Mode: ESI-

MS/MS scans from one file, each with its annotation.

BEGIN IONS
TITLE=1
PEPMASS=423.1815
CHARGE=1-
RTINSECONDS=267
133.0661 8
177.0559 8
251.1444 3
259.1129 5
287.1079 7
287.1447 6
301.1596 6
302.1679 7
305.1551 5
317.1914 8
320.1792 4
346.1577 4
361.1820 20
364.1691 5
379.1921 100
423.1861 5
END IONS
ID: Composition C25H27O6-; not identified further.
Fragment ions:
  423.1861 C25H27O6- (precursor)
  379.1921 C24H27O4- (CO2 lost)
  361.1820 C24H25O3- (CH2O3 lost)
  317.1914 C23H25O-
  305.1551 C21H21O2-
  301.1596 C22H21O-
  287.1447 C21H19O-
  287.1079 C20H15O2-
  259.1129 C19H15O-
  177.0559 C10H9O3-
  133.0661 C9H9O-

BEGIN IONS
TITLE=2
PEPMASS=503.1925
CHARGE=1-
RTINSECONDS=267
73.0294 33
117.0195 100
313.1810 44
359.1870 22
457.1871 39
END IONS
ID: Composition C26H31O10-; not identified further.
Fragment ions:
  457.1871 C25H29O8- (CH2O2 lost)
  359.1870 C21H27O5-
  313.1810 C20H25O3-
  117.0195 C4H5O4-
  73.0294 C3H5O2-

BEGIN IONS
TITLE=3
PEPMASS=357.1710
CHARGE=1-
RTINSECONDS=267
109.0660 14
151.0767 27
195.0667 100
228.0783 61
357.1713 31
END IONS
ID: Composition C21H25O5-; not identified further. May be an in-source fragment.
Fragment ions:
  357.1713 C21H25O5- (precursor)
  228.0783 C14H12O3-•
  195.0667 C10H11O4-
  151.0767 C9H11O2-
  109.0660 C7H9O-

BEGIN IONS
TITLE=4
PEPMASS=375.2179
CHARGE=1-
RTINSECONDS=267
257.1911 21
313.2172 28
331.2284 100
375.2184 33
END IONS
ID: Ion C22H31O5-, likely [M-H]- of C22H32O5; structure open.
Fragment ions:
  375.2184 C22H31O5- (precursor)
  331.2284 C21H31O3- (CO2 lost)
  313.2172 C21H29O2- (CH2O3 lost)
  257.1911 C18H25O-

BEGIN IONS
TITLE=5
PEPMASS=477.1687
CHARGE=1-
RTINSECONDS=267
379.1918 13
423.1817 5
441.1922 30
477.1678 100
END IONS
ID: Composition C25H30ClO7-; not identified further.
Fragment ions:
  477.1678 C25H30ClO7- (precursor)
  441.1922 C25H29O7- (HCl lost)
  423.1817 C25H27O6- (H3ClO lost)
  379.1918 C24H27O4- (CH3ClO3 lost)

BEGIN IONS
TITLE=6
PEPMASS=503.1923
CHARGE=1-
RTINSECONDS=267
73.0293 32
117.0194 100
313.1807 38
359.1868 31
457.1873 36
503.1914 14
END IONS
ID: Composition C26H31O10-; not identified further.
Fragment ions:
  503.1914 C26H31O10- (precursor)
  457.1873 C25H29O8- (CH2O2 lost)
  359.1868 C21H27O5-
  313.1807 C20H25O3-
  117.0194 C4H5O4-
  73.0293 C3H5O2-

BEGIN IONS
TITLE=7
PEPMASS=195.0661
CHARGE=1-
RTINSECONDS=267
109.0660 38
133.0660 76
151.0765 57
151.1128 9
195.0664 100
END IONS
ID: Ion C10H11O4-, likely [M-H]- of C10H12O4; structure open.
Fragment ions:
  195.0664 C10H11O4- (precursor)
  151.0765 C9H11O2- (CO2 lost)
  133.0660 C9H9O- (CH2O3 lost)
  109.0660 C7H9O- (C3H2O3 lost)

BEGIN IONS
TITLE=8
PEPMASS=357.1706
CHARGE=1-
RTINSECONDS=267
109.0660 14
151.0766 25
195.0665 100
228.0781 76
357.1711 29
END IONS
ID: Composition C21H25O5-; not identified further. May be an in-source fragment.
Fragment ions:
  357.1711 C21H25O5- (precursor)
  195.0665 C10H11O4-
  151.0766 C9H11O2-
  109.0660 C7H9O-

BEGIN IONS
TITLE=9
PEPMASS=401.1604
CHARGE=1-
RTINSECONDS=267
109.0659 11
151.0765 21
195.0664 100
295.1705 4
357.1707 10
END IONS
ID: Composition C22H25O7-; not identified further. Likely class: Depsides and depsidones.
Fragment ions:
  357.1707 C21H25O5- (CO2 lost)
  295.1705 C20H23O2-
  195.0664 C10H11O4-
  151.0765 C9H11O2-
  109.0659 C7H9O-

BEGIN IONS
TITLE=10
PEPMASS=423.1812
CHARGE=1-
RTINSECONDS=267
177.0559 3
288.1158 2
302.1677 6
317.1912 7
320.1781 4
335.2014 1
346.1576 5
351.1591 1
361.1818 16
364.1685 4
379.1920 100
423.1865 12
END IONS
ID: Composition C25H27O6-; not identified further.
Fragment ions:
  423.1865 C25H27O6- (precursor)
  379.1920 C24H27O4- (CO2 lost)
  361.1818 C24H25O3- (CH2O3 lost)
  317.1912 C23H25O-

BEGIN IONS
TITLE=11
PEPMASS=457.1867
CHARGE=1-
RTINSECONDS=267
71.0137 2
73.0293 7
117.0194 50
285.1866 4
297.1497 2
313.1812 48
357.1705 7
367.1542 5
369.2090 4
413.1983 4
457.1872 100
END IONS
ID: Composition C25H29O8-; not identified further.
Fragment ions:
  457.1872 C25H29O8- (precursor)
  367.1542 C22H23O5- (C3H6O3 lost)
  357.1705 C21H25O5-
  313.1812 C20H25O3-
  285.1866 C19H25O2-
  117.0194 C4H5O4-
  73.0293 C3H5O2-

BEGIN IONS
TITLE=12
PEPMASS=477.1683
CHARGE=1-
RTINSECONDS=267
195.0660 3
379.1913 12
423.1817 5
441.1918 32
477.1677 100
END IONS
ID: Composition C25H30ClO7-; not identified further.
Fragment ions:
  477.1677 C25H30ClO7- (precursor)
  441.1918 C25H29O7- (HCl lost)
  423.1817 C25H27O6- (H3ClO lost)
  379.1913 C24H27O4- (CH3ClO3 lost)
  195.0660 C10H11O4-
